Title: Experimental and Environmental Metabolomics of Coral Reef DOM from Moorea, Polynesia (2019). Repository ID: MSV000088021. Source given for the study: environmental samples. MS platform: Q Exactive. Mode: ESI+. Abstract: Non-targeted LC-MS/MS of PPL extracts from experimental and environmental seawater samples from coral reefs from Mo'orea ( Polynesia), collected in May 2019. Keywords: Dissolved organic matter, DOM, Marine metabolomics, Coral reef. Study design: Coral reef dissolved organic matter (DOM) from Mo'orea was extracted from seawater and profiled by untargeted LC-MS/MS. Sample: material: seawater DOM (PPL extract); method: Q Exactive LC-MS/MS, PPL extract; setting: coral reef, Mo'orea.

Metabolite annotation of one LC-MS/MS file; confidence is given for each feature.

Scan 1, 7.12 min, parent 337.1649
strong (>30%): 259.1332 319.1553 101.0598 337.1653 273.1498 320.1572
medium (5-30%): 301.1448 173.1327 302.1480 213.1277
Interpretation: C18H25O6+; most likely C18H24O6 as [M+H]+. No structure assigned. Estimated probability 0.95.
Annotated peaks: 101.0598 = C5H9O2+; 173.1327 = C13H17+; 213.1277 = C15H17O+; 259.1332 = C16H19O3+ (loss of C2H6O3); 337.1653 = C18H25O6+ (precursor)

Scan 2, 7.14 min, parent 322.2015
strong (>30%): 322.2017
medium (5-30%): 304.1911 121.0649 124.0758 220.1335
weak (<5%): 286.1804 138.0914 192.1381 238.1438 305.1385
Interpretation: Ion formula C18H28NO4+; adduct and structure open. Estimated probability 1.00.
Annotated peaks: 121.0649 = C8H9O+; 124.0758 = C7H10NO+; 138.0914 = C8H12NO+; 192.1381 = C12H18NO+; 220.1335 = C13H18NO2+; 238.1438 = C13H20NO3+ (loss of C5H8O); 286.1804 = C18H24NO2+ (loss of 2 H2O); 304.1911 = C18H26NO3+ (loss of H2O); 322.2017 = C18H28NO4+ (precursor)

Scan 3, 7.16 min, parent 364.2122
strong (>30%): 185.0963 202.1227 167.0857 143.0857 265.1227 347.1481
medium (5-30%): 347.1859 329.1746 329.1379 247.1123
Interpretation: Ion formula C20H30NO5+; adduct and structure open. Estimated probability 1.00.
Annotated peaks: 143.0857 = C11H11+; 167.0857 = C13H11+; 185.0963 = C13H13O+; 202.1227 = C13H16NO+; 247.1123 = C18H15O+; 265.1227 = C18H17O2+ (loss of C2H13NO3); 329.1746 = C20H25O4+ (loss of H2O + NH3); 347.1859 = C20H27O5+ (loss of NH3)

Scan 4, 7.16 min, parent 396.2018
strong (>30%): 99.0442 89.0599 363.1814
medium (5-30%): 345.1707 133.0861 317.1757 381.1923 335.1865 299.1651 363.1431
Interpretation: C20H30NO7+; most likely C20H26O7 as [M+NH4]+. No structure assigned. Estimated probability 0.97.
Annotated peaks: 89.0599 = C4H9O2+; 99.0442 = C5H7O2+; 133.0861 = C6H13O3+; 299.1651 = C19H23O3+ (loss of CH7NO4); 317.1757 = C19H25O4+ (loss of CH5NO3); 335.1865 = C19H27O5+ (loss of CH3NO2)

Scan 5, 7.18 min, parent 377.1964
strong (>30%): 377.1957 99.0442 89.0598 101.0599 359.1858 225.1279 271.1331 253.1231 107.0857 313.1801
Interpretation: Ion formula C21H29O6+; adduct and structure open. Estimated probability 1.00.
Annotated peaks: 99.0442 = C5H7O2+; 101.0599 = C5H9O2+; 107.0857 = C8H11+; 225.1279 = C16H17O+; 271.1331 = C17H19O3+; 313.1801 = C20H25O3+ (loss of CH2O2 + H2O); 359.1858 = C21H27O5+ (loss of H2O); 377.1957 = C21H29O6+ (precursor)
